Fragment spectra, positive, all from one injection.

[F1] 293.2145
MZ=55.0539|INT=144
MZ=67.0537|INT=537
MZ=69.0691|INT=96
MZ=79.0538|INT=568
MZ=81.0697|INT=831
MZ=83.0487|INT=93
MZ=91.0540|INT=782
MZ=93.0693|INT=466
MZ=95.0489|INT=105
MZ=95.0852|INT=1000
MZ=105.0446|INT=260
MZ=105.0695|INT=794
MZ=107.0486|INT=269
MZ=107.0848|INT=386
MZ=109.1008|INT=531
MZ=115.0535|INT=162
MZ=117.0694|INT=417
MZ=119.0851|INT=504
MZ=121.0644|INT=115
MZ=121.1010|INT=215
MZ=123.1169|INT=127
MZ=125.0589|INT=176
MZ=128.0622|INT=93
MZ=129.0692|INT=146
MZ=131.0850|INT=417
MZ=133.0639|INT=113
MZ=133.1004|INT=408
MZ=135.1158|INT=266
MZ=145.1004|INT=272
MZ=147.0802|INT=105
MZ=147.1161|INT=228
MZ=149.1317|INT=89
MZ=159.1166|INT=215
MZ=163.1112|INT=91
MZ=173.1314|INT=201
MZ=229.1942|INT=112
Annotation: C18H29O3+; most likely C18H28O3 as [M+H]+. No structure assigned. (p = 0.81). Retention time: 7.6 min.
Fragment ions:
  55.0539 C4H7+
  67.0537 C5H7+
  69.0691 C5H9+
  79.0538 C6H7+
  81.0697 C6H9+
  83.0487 C5H7O+
  91.0540 C7H7+
  93.0693 C7H9+
  95.0489 C6H7O+
  95.0852 C7H11+
  105.0695 C8H9+
  107.0486 C7H7O+
  107.0848 C8H11+
  109.1008 C8H13+
  115.0535 C9H7+
  117.0694 C9H9+
  119.0851 C9H11+
  121.0644 C8H9O+
  123.1169 C9H15+
  125.0589 C7H9O2+
  129.0692 C10H9+
  131.0850 C10H11+
  133.0639 C9H9O+
  135.1158 C10H15+
  145.1004 C11H13+
  147.0802 C10H11O+
  147.1161 C11H15+
  149.1317 C11H17+
  159.1166 C12H15+
  163.1112 C11H15O+
  173.1314 C13H17+
  229.1942 C17H25+ (CH2O2 + H2O lost)

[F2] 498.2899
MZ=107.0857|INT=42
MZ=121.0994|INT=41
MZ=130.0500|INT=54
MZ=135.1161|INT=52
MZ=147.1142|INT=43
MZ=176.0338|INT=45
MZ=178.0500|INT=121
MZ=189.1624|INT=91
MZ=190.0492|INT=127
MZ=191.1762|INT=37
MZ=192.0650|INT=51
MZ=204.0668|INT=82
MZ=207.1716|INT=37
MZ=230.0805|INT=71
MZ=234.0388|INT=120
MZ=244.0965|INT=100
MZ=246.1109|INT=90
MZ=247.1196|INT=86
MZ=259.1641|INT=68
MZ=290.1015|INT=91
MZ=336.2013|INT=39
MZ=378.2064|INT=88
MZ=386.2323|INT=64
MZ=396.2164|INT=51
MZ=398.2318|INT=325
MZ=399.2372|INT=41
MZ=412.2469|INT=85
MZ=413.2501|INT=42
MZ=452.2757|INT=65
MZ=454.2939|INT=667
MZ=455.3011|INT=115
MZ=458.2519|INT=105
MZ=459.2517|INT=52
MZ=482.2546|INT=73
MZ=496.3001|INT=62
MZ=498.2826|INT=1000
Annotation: Ion formula C29H40NO6+; adduct and structure open. (p = 0.91). Retention time: 7.6 min.
Fragment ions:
  107.0857 C8H11+
  130.0500 C5H8NO3+
  135.1161 C10H15+
  176.0338 C9H6NO3+
  178.0500 C9H8NO3+
  189.1624 C14H21+
  190.0492 C10H8NO3+
  192.0650 C10H10NO3+
  230.0805 C13H12NO3+
  234.0388 C11H8NO5+
  244.0965 C14H14NO3+
  246.1109 C14H16NO3+
  247.1196 C14H17NO3+•
  290.1015 C15H16NO5+
  378.2064 C24H28NO3+
  386.2323 C23H32NO4+
  396.2164 C24H30NO4+
  398.2318 C24H32NO4+
  412.2469 C25H34NO4+ (C4H6O2 lost)
  452.2757 C28H38NO4+ (CH2O2 lost)
  454.2939 C28H40NO4+ (CO2 lost)
  458.2519 C26H36NO6+ (C3H4 lost)
  482.2546 C28H36NO6+ (CH4 lost)
  498.2826 C29H40NO6+ precursor

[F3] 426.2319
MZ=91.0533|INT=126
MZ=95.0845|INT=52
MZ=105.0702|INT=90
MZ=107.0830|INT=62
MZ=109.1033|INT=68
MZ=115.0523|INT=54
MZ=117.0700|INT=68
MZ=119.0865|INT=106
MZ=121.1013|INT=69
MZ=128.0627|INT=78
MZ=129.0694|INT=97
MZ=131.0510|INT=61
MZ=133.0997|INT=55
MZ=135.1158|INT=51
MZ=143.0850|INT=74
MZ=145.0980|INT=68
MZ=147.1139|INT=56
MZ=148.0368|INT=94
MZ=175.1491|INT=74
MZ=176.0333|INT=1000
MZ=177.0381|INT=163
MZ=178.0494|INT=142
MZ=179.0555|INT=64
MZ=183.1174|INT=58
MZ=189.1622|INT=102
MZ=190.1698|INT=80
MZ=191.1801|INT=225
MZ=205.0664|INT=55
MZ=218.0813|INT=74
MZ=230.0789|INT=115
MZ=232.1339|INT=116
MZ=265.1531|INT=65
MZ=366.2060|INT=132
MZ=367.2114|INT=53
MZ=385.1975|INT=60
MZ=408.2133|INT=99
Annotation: Ion formula C25H32NO5+; adduct and structure open. (p = 0.98). Retention time: 7.5 min.
Chance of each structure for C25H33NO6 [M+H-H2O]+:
  Chartarlactam K, CC(=O)OC1C(O)CC2(C)C(CCC(C)C23Cc2c(O)cc4c(c2O3)CNC4=O)C1(C)C (0.16)
  CC(=O)OC1CCC23Oc4c(c(O)cc5c4C(O)NC5=O)CC2(C)C(C)CCC3C1(C)C (0.13)
  Stachyin A, CC(=O)OC1CC2(C)C(CCC(C)C23Cc2c(O)cc4c(c2O3)CNC4=O)C(C)(C)C1O (0.05)
  none of these (0.66)
Fragment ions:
  91.0533 C7H7+
  95.0845 C7H11+
  105.0702 C8H9+
  117.0700 C9H9+
  129.0694 C10H9+
  135.1158 C10H15+
  143.0850 C11H11+
  176.0333 C9H6NO3+
  178.0494 C9H8NO3+
  183.1174 C14H15+
  189.1622 C14H21+
  191.1801 C14H23+
  218.0813 C12H12NO3+
  232.1339 C14H18NO2+
  366.2060 C23H28NO3+ (C2H4O2 lost)
  385.1975 C23H29O5+ (C2H3N lost)
  408.2133 C25H30NO4+ (H2O lost)

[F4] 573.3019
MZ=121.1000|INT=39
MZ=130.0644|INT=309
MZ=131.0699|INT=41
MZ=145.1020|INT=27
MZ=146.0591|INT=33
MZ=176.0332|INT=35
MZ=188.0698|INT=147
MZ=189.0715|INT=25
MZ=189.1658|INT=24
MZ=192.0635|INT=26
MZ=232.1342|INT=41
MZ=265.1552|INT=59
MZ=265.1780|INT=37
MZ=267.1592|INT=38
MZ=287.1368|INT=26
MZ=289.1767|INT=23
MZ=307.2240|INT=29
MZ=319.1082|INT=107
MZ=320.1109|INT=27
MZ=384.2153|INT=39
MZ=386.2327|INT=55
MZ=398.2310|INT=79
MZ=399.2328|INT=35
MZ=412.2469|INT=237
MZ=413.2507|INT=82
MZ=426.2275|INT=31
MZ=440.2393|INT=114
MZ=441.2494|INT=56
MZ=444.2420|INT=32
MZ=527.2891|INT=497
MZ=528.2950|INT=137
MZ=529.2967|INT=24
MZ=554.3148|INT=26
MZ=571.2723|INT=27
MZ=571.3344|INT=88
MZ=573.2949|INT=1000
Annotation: C34H41N2O6+; most likely C34H40N2O6 as [M+H]+. No structure assigned. Class: Isoindoles and derivatives. (p = 0.96). Retention time: 7.0 min.
Chance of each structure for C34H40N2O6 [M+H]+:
  CC(C)=CCCC(C)=CCCC1(C)Oc2c(c(O)cc3c2CN(C(Cc2c[nH]c4ccccc24)C(=O)O)C3=O)CC1O (0.43)
  none of these (0.57)
Fragment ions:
  130.0644 C9H8N+
  145.1020 C11H13+
  146.0591 C9H8NO+
  176.0332 C9H6NO3+
  188.0698 C11H10NO2+
  232.1342 C14H18NO2+
  265.1552 C14H21N2O3+
  265.1780 C16H25O3+
  267.1592 C15H23O4+
  287.1368 C16H19N2O3+
  289.1767 C13H25N2O5+
  319.1082 C19H15N2O3+
  384.2153 C23H30NO4+
  386.2327 C23H32NO4+
  398.2310 C24H32NO4+
  412.2469 C25H34NO4+
  426.2275 C25H32NO5+
  441.2494 C26H35NO5+•
  527.2891 C33H39N2O4+ (CH2O2 lost)
  573.2949 C34H41N2O6+ precursor

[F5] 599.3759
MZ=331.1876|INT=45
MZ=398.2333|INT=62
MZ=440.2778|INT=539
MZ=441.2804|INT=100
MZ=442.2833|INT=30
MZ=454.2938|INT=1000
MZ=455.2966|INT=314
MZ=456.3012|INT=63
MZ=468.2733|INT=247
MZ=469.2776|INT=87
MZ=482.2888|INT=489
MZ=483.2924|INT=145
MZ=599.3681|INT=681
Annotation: C34H51N2O7+; most likely C34H50N2O7 as [M+H]+. No structure assigned. Class: Carboxylic acids and derivatives. (p = 0.98). Retention time: 7.3 min.
Fragment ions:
  398.2333 C24H32NO4+
  440.2778 C27H38NO4+
  454.2938 C28H40NO4+
  468.2733 C28H38NO5+
  482.2888 C29H40NO5+
  599.3681 C34H51N2O7+ precursor

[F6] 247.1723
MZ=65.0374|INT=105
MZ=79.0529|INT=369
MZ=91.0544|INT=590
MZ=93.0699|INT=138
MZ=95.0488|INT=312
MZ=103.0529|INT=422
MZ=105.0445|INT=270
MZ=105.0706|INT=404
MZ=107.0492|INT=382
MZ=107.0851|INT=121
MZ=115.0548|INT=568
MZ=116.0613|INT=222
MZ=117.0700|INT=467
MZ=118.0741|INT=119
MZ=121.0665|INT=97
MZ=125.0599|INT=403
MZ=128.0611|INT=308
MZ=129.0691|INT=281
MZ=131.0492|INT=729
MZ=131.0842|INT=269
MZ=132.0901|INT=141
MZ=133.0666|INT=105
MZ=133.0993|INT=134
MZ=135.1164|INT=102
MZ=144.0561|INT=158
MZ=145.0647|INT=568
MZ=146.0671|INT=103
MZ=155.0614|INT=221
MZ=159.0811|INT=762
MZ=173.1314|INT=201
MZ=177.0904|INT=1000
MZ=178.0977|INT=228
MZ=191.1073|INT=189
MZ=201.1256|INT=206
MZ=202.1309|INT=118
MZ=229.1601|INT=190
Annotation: Ion formula C16H23O2+; adduct and structure open. (p = 1.00). Retention time: 7.1 min.
Fragment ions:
  65.0374 C5H5+
  91.0544 C7H7+
  93.0699 C7H9+
  95.0488 C6H7O+
  103.0529 C8H7+
  105.0706 C8H9+
  107.0492 C7H7O+
  107.0851 C8H11+
  115.0548 C9H7+
  116.0613 C9H8+•
  117.0700 C9H9+
  125.0599 C7H9O2+
  128.0611 C10H8+•
  129.0691 C10H9+
  131.0492 C9H7O+
  131.0842 C10H11+
  135.1164 C10H15+
  144.0561 C10H8O+•
  145.0647 C10H9O+
  159.0811 C11H11O+ (C5H12O lost)
  173.1314 C13H17+ (C3H6O2 lost)
  177.0904 C11H13O2+ (C5H10 lost)
  178.0977 C11H14O2+•
  191.1073 C12H15O2+ (C4H8 lost)
  201.1256 C14H17O+ (C2H6O lost)

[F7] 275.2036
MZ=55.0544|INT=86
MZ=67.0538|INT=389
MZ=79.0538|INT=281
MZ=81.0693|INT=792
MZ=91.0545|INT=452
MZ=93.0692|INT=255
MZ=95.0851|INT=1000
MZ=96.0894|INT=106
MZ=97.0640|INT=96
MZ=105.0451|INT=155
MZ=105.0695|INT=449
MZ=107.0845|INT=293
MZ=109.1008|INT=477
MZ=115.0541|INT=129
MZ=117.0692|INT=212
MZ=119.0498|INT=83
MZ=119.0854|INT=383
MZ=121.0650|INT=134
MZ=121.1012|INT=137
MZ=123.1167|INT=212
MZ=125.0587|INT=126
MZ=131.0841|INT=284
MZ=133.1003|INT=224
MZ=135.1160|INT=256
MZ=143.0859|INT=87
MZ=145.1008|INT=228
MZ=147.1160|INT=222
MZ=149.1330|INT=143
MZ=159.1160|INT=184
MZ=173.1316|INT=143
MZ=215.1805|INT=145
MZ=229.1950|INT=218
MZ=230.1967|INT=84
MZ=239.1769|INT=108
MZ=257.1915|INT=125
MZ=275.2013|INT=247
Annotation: Ion formula C18H27O2+; adduct and structure open. (p = 1.00). Retention time: 7.6 min.
Fragment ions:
  55.0544 C4H7+
  67.0538 C5H7+
  79.0538 C6H7+
  81.0693 C6H9+
  91.0545 C7H7+
  93.0692 C7H9+
  95.0851 C7H11+
  97.0640 C6H9O+
  105.0695 C8H9+
  107.0845 C8H11+
  109.1008 C8H13+
  115.0541 C9H7+
  117.0692 C9H9+
  119.0498 C8H7O+
  119.0854 C9H11+
  121.0650 C8H9O+
  123.1167 C9H15+
  125.0587 C7H9O2+
  135.1160 C10H15+
  143.0859 C11H11+
  145.1008 C11H13+
  147.1160 C11H15+
  149.1330 C11H17+
  159.1160 C12H15+
  173.1316 C13H17+
  229.1950 C17H25+ (CH2O2 lost)
  275.2013 C18H27O2+ precursor

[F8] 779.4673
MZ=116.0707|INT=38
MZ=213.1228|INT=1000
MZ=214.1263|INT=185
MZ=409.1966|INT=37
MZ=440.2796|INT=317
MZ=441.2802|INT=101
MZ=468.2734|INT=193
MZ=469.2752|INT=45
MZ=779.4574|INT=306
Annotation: Unassigned. Retention time: 7.1 min.

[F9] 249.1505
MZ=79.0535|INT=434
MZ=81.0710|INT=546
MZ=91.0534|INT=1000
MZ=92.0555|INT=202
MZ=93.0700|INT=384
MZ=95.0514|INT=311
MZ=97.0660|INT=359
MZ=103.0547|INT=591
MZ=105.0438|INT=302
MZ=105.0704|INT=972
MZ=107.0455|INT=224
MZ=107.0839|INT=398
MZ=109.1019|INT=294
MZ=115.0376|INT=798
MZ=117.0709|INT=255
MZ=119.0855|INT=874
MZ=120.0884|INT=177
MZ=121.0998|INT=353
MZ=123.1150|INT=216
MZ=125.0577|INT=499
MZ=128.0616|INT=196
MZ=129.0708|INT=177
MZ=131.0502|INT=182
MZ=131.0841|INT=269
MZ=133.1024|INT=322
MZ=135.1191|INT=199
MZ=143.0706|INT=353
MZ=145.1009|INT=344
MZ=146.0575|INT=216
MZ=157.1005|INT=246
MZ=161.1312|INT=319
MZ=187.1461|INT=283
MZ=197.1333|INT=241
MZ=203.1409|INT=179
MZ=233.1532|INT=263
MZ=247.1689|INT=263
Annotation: Ion formula C15H21O3+; adduct and structure open. (p = 1.00). Retention time: 7.2 min.
Fragment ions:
  79.0535 C6H7+
  91.0534 C7H7+
  93.0700 C7H9+
  103.0547 C8H7+
  105.0704 C8H9+
  109.1019 C8H13+
  115.0376 C5H7O3+
  119.0855 C9H11+
  128.0616 C10H8+•
  143.0706 C7H11O3+
  145.1009 C11H13+
  157.1005 C12H13+ (C3H8O3 lost)
  161.1312 C12H17+ (C3H4O3 lost)

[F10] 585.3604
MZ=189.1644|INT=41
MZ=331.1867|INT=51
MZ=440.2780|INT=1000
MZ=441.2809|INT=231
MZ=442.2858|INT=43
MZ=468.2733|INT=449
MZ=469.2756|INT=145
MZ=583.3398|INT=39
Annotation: No annotation. Retention time: 7.0 min.

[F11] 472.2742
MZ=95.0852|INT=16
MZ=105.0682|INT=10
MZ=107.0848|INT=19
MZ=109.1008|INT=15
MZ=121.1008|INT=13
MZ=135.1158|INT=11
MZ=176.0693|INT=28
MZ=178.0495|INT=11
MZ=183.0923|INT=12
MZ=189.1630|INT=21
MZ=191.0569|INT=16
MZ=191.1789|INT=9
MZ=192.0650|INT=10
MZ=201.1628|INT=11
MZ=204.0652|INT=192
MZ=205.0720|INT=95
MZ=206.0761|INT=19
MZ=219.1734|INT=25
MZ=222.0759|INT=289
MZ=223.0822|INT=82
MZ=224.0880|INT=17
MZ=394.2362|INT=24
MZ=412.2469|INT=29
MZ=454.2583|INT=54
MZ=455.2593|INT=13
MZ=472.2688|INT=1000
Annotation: C27H38NO6+; most likely C27H37NO6 as [M+H]+. No structure assigned. (p = 0.99). Retention time: 7.5 min.
Fragment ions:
  95.0852 C7H11+
  107.0848 C8H11+
  109.1008 C8H13+
  176.0693 C10H10NO2+
  189.1630 C14H21+
  204.0652 C11H10NO3+
  205.0720 C11H11NO3+•
  219.1734 C15H23O+
  222.0759 C11H12NO4+
  223.0822 C11H13NO4+•
  394.2362 C25H32NO3+ (C2H6O3 lost)
  412.2469 C25H34NO4+ (C2H4O2 lost)
  454.2583 C27H36NO5+ (H2O lost)
  472.2688 C27H38NO6+ precursor

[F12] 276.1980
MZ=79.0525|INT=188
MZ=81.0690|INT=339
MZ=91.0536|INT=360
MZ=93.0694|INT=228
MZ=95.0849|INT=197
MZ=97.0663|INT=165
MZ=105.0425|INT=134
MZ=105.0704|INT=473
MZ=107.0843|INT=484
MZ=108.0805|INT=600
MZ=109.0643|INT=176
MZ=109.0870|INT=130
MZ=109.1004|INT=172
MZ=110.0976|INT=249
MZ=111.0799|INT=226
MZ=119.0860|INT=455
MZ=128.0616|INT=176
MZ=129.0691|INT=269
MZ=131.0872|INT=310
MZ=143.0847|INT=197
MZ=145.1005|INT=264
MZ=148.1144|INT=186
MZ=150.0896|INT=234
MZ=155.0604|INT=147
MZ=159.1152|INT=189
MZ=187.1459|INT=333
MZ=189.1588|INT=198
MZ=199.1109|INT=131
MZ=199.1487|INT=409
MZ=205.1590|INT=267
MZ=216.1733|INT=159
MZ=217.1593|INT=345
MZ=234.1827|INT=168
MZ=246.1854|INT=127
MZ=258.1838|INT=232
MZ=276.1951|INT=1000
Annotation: Ion formula C17H26NO2+; adduct and structure open. (p = 0.99). Retention time: 7.4 min.
Fragment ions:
  81.0690 C6H9+
  91.0536 C7H7+
  93.0694 C7H9+
  95.0849 C7H11+
  105.0704 C8H9+
  107.0843 C8H11+
  108.0805 C7H10N+
  109.0643 C7H9O+
  109.1004 C8H13+
  111.0799 C7H11O+
  119.0860 C9H11+
  128.0616 C10H8+•
  129.0691 C10H9+
  143.0847 C11H11+
  145.1005 C11H13+
  199.1109 C14H15O+ (C3H11NO lost)
  199.1487 C15H19+ (C2H7NO2 lost)
  205.1590 C14H21O+ (C3H5NO lost)
  216.1733 C15H22N+ (C2H4O2 lost)
  217.1593 C15H21O+ (C2H5NO lost)
  246.1854 C16H24NO+ (CH2O lost)
  258.1838 C17H24NO+ (H2O lost)
  276.1951 C17H26NO2+ precursor

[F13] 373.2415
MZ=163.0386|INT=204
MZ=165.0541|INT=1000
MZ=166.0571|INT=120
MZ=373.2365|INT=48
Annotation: C23H33O4+; most likely C23H32O4 as [M+H]+. No structure assigned. Class: Prenol lipids. (p = 0.94). Retention time: 7.3 min.
Chance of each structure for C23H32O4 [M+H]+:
  LL-Z1272.Episilon, CC(=CCc1c(O)cc(C)c(C=O)c1O)CCC1(C)C(C)CCC(=O)C1C (0.23)
  Cc1cc(O)c2c(c1C=O)OC1(C2)C(C)CCC2C(C)(C)C(O)CCC21C (0.17)
  CC1=C(Cc2c(O)cc(C)c(C=O)c2O)C2(C)CCC(O)C(C)(C)C2CC1 (0.05)
  none of these (0.55)
Fragment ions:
  163.0386 C9H7O3+
  165.0541 C9H9O3+
  373.2365 C23H33O4+ precursor

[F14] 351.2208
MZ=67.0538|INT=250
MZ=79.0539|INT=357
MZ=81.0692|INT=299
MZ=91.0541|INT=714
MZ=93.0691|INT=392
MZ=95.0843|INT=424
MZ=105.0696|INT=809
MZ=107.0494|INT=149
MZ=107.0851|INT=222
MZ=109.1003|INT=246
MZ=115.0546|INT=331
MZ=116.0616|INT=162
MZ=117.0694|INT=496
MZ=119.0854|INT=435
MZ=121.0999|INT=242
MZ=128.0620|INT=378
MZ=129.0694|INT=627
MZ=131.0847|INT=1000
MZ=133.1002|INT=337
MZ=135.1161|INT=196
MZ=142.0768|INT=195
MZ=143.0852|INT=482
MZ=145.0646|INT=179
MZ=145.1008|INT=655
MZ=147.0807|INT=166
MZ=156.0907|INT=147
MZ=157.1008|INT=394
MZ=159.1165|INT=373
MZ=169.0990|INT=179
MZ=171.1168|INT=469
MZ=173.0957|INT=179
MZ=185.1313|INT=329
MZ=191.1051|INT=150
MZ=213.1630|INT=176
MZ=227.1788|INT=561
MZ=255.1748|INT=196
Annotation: Ion formula C20H31O5+; adduct and structure open. (p = 1.00). Retention time: 7.4 min.
Fragment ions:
  67.0538 C5H7+
  79.0539 C6H7+
  81.0692 C6H9+
  91.0541 C7H7+
  93.0691 C7H9+
  95.0843 C7H11+
  105.0696 C8H9+
  107.0494 C7H7O+
  107.0851 C8H11+
  109.1003 C8H13+
  115.0546 C9H7+
  116.0616 C9H8+•
  117.0694 C9H9+
  119.0854 C9H11+
  128.0620 C10H8+•
  129.0694 C10H9+
  131.0847 C10H11+
  135.1161 C10H15+
  142.0768 C11H10+•
  143.0852 C11H11+
  145.0646 C10H9O+
  145.1008 C11H13+
  147.0807 C10H11O+
  157.1008 C12H13+
  159.1165 C12H15+
  171.1168 C13H15+
  173.0957 C12H13O+
  185.1313 C14H17+
  191.1051 C12H15O2+
  213.1630 C16H21+
  227.1788 C17H23+
  255.1748 C18H23O+ (C2H8O4 lost)

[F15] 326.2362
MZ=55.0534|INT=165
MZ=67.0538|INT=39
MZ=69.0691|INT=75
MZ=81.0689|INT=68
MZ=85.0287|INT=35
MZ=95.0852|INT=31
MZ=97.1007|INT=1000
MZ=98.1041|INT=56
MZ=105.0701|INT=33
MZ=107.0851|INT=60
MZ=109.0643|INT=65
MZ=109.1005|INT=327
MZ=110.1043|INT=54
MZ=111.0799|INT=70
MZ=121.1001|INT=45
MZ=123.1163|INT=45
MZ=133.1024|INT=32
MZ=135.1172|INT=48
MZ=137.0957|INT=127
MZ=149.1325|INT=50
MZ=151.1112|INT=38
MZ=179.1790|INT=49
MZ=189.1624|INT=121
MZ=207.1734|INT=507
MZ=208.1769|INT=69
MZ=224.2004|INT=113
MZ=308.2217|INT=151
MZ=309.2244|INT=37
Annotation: Ion formula C18H32NO4+; adduct and structure open. (p = 1.00). Retention time: 7.2 min.
Fragment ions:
  55.0534 C4H7+
  69.0691 C5H9+
  81.0689 C6H9+
  97.1007 C7H13+
  107.0851 C8H11+
  109.0643 C7H9O+
  109.1005 C8H13+
  111.0799 C7H11O+
  123.1163 C9H15+
  135.1172 C10H15+
  137.0957 C9H13O+
  149.1325 C11H17+
  179.1790 C13H23+
  189.1624 C14H21+
  207.1734 C14H23O+
  224.2004 C14H26NO+
  308.2217 C18H30NO3+ (H2O lost)

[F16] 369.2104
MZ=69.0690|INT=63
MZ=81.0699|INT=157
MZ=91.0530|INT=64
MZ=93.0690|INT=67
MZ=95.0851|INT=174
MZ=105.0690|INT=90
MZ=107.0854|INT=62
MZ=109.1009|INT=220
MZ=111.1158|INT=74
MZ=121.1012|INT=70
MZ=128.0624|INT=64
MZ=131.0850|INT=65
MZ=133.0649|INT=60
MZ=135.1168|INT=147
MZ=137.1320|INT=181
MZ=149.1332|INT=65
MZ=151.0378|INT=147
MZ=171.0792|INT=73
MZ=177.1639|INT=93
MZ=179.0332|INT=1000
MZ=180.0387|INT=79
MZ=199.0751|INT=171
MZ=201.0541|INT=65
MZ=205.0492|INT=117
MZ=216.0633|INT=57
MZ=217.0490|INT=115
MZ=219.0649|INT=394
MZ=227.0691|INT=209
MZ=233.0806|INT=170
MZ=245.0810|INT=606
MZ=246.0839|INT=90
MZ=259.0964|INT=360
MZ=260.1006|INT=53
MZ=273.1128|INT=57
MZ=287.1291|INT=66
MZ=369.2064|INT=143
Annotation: Ion formula C23H29O4+; adduct and structure open. (p = 0.94). Retention time: 7.0 min.
Fragment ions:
  69.0690 C5H9+
  81.0699 C6H9+
  91.0530 C7H7+
  93.0690 C7H9+
  95.0851 C7H11+
  105.0690 C8H9+
  107.0854 C8H11+
  109.1009 C8H13+
  111.1158 C8H15+
  131.0850 C10H11+
  133.0649 C9H9O+
  135.1168 C10H15+
  137.1320 C10H17+
  149.1332 C11H17+
  151.0378 C8H7O3+
  171.0792 C12H11O+
  177.1639 C13H21+
  179.0332 C9H7O4+
  199.0751 C13H11O2+
  201.0541 C12H9O3+
  205.0492 C11H9O4+
  217.0490 C12H9O4+
  219.0649 C12H11O4+
  227.0691 C14H11O3+
  233.0806 C13H13O4+
  245.0810 C14H13O4+
  259.0964 C15H15O4+
  273.1128 C16H17O4+ (C7H12 lost)
  287.1291 C17H19O4+ (C6H10 lost)
  369.2064 C23H29O4+ precursor

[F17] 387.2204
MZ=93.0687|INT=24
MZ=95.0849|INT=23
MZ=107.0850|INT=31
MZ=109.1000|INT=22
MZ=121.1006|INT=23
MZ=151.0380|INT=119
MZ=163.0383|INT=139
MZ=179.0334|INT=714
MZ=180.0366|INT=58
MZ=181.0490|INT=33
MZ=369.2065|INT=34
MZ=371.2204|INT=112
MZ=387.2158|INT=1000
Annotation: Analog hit: LL-Z1272.Episilon | CC(=CCc1c(O)cc(C)c(C=O)c1O)CCC1(C)C(C)CCC(=O)C1C | [M+H]+ | delta +13.9793 | +O -H2. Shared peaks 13, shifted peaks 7. Ion C23H31O5+, neutral C23H30O5. The scaffold is a hypothesis. Retention time: 7.5 min.
Fragment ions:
  93.0687 C7H9+
  95.0849 C7H11+
  107.0850 C8H11+
  109.1000 C8H13+
  151.0380 C8H7O3+
  163.0383 C9H7O3+
  179.0334 C9H7O4+
  181.0490 C9H9O4+
  369.2065 C23H29O4+ (H2O lost)
  387.2158 C23H31O5+ precursor

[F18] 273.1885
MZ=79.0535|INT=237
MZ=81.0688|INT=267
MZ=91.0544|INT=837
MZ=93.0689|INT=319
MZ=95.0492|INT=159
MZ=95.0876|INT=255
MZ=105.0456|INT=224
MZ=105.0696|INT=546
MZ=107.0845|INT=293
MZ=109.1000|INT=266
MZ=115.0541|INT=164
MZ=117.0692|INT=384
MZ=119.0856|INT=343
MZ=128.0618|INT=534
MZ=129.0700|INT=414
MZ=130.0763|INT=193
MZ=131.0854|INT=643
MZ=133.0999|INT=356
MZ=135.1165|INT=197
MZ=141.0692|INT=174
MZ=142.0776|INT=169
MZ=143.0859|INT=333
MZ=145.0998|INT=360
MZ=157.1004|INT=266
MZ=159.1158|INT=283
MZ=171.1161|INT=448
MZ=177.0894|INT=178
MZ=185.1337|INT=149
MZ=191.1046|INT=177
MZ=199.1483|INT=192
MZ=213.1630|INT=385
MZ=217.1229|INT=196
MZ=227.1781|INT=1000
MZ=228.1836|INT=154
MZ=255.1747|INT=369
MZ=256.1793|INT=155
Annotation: Ion formula C18H25O2+; adduct and structure open. (p = 0.99). Retention time: 7.4 min.
Fragment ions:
  79.0535 C6H7+
  81.0688 C6H9+
  91.0544 C7H7+
  93.0689 C7H9+
  95.0492 C6H7O+
  105.0696 C8H9+
  107.0845 C8H11+
  109.1000 C8H13+
  115.0541 C9H7+
  117.0692 C9H9+
  119.0856 C9H11+
  128.0618 C10H8+•
  129.0700 C10H9+
  131.0854 C10H11+
  135.1165 C10H15+
  141.0692 C11H9+
  142.0776 C11H10+•
  143.0859 C11H11+
  145.0998 C11H13+
  157.1004 C12H13+
  159.1158 C12H15+
  171.1161 C13H15+
  177.0894 C11H13O2+ (C7H12 lost)
  199.1483 C15H19+ (C3H6O2 lost)
  213.1630 C16H21+ (C2H4O2 lost)
  217.1229 C14H17O2+ (C4H8 lost)
  227.1781 C17H23+ (CH2O2 lost)
  255.1747 C18H23O+ (H2O lost)

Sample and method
Organism or sample type: Stachybotrys
Acquired on: Xevo G2 Q-Tof
Treatment: SAHA (HDAC inhibitor)
Data set: Stachybotrys at
